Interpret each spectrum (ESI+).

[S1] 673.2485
strong (>30%): 151.0389 [C8H7O3+] 181.0493 [C9H9O4+]
medium (5-30%): 137.0596 [C8H9O2+] 169.0494 [C8H9O4+] 182.0527 199.0600 [C9H11O5+] 313.0909 [C14H17O8+]
weak (<5%): 125.0597 155.0701 163.0751 [C10H11O2+]
Call: The ion is C34H41O14+. Confidence 0.97. It comes off at 189 s.

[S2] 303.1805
strong (>30%): 99.0444 [C5H7O2+] 137.0596 [C8H9O2+] 215.1275 [C11H19O4+] 303.1790 [C15H27O6+ (precursor)]
medium (5-30%): 97.1015 [C7H13+] 107.0858 [C8H11+] 125.0961 [C8H13O+] 197.1169 [C11H17O3+] 216.1307 259.1538 [C13H23O5+]
Call: The ion is C15H27O6+. This ion alone may not settle the call. Confidence 0.93. It comes off at 190 s.

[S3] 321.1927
strong (>30%): 215.1275 [C11H19O4+]
medium (5-30%): 97.1016 [C7H13+] 99.0455 107.0857 [C8H11+] 125.0961 [C8H13O+] 216.1309 259.1580 265.1330 277.1382 303.1798 [C15H27O6+]
Call: C15H29O7+; most likely C15H28O7 as [M+H]+. No structure assigned. Confidence 0.95. It comes off at 190 s.
Possible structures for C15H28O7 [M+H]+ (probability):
- O=C(O)CCCCCCCC(=O)OCCOCCOCCO (in silico) (0.12)
- O=C(CCCCCCCC(=O)OCCOCCO)OCCO (in silico) (0.08)
- other (0.80)

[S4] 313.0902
strong (>30%): 151.0389 [C8H7O3+]
medium (5-30%): 125.0599 [C7H9O2+] 149.0596 [C9H9O2+] 152.0422 169.0493 [C8H9O4+] 287.0831
weak (<5%): 85.0289 [C4H5O2+] 109.0650 [C7H9O+] 125.0962 [C8H13O+] 269.0722
Call: The ion is C14H17O8+. Confidence 0.98. It comes off at 191 s.

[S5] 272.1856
strong (>30%): 88.0762 [C4H10NO+] 254.1747 [C14H24NO3+]
medium (5-30%): 86.0605 [C4H8NO+] 121.1012 [C9H13+] 226.1799 [C13H24NO2+] 255.1782 272.1847 [C14H26NO4+ (precursor)]
weak (<5%): 81.0704 93.0703 127.0754
Call: C14H26NO4+; most likely C14H25NO4 as [M+H]+. No structure assigned. Confidence 0.95. It comes off at 192 s.
Possible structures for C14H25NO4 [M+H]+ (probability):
- O=C(O)CCCCCCCCC(=O)N1CCOCC1 (in silico) (0.16)
- other (0.84)

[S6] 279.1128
strong (>30%): 107.0494 [C7H7O+] 186.0548 [C11H8NO2+] 261.1018 [C17H13N2O+] 279.1169
medium (5-30%): 133.0648 [C9H9O+] 158.0599 [C10H8NO+] 172.0391 [C10H6NO2+] 183.0913 [C12H11N2+] 187.0585 187.1115
Call: C17H15N2O2+; most likely C17H14N2O2 as [M+H]+. No structure assigned. Confidence 0.87. It comes off at 193 s.

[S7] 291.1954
strong (>30%): 99.0444 [C5H7O2+] 101.0600 [C5H9O2+] 133.1011 [C10H13+] 135.0804 [C9H11O+] 137.0960 [C9H13O+] 147.1167 [C11H15+] 273.1845 [C18H25O2+]
medium (5-30%): 109.1014 [C8H13+] 145.1011 [C11H13+] 215.1429 [C15H19O+]
Call: The ion is C18H27O3+. Confidence 1.00. It comes off at 194 s.

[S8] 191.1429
strong (>30%): 133.1012 [C10H13+]
medium (5-30%): 107.0858 [C8H11+] 109.1014 [C8H13+] 121.1013 [C9H13+] 134.1044 135.1167 [C10H15+] 137.0960 [C9H13O+] 149.1324 [C11H17+] 173.1323 [C13H17+] 191.1425 [C13H19O+ (precursor)]
Call: The ion is C13H19O+. Confidence 1.00. It comes off at 194 s.

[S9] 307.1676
strong (>30%): 107.0494 [C7H7O+] 131.0492 [C9H7O+] 173.0960 [C12H13O+] 187.1116 [C13H15O+]
medium (5-30%): 133.0648 [C9H9O+] 146.0599 147.0803 [C10H11O+] 159.0803 [C11H11O+] 213.1272 [C15H17O+] 307.1692 [C21H23O2+ (precursor)]
Call: The ion is C21H23O2+. Confidence 0.98. It comes off at 196 s.

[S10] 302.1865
strong (>30%): 258.1963 [C16H24N3+]
medium (5-30%): 94.0655 [C6H8N+] 95.0608 [C5H7N2+] 137.0597 [C8H9O2+] 164.1432 [C11H18N+] 176.1183 [C10H14N3+] 176.1426 [C12H18N+] 188.1181 [C11H14N3+] 259.1995 302.1860 [C17H24N3O2+ (precursor)]
Call: Formula only (level 4): C17H23N3O2, [M+H]+. It comes off at 196 s.

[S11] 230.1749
strong (>30%): 212.1642 [C12H22NO2+]
medium (5-30%): 121.1013 [C9H13+] 184.1694 [C11H22NO+] 213.1675 230.1739 [C12H24NO3+ (precursor)]
weak (<5%): 114.0915 145.0758 149.0959 185.1729 194.1537
Call: C12H24NO3+; most likely C12H23NO3 as [M+H]+. No structure assigned. Confidence 0.96. It comes off at 198 s.
Possible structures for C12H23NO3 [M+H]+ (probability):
- 10-(dimethylamino)-10-oxodecanoic acid, CN(C)C(=O)CCCCCCCCC(=O)O (in silico) (0.20)
- other (0.80)

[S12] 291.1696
strong (>30%): 83.0860 [C6H11+] 98.0240 [C4H4NO2+] 124.0394 [C6H6NO2+] 137.0596 [C8H9O2+] 174.0548 [C10H8NO2+] 180.1017 [C10H14NO2+] 190.0861 [C11H12NO2+] 198.1123 [C10H16NO3+]
medium (5-30%): 94.0655 [C6H8N+] 100.1124 [C6H14N+]
Call: Level 4: C16H22N2O3 | [M+H]+. It comes off at 199 s.

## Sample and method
Species named by the depositors: Bike
Mass spectrometer: Q Exactive
Study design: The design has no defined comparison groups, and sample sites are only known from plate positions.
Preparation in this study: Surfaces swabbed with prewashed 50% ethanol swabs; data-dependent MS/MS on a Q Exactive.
Extract: 50% ethanol swab
Setting: bike and helmet surfaces
Material: swab of bike, helmet or lock surface
Project: Wide MS Course Human Habitat Group 1
